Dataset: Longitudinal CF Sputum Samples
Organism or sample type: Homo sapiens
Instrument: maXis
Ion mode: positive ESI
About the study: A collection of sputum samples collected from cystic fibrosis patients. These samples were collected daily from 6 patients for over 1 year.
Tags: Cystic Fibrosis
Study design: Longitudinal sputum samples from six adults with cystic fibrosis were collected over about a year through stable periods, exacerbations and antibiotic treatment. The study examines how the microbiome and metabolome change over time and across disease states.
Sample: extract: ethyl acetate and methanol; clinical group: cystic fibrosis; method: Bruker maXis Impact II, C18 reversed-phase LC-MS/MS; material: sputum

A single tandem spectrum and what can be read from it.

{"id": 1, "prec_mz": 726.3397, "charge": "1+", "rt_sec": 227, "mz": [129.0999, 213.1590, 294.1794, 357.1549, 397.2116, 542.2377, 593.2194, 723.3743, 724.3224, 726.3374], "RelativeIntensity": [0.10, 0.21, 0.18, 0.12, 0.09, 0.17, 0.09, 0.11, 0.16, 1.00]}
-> Formula C39H44FN7O6 ([M+H]+), rings plus double bonds: 21. No structure assigned.
Annotated peaks: 213.1590 C11H21N2O2+; 726.3374 precursor
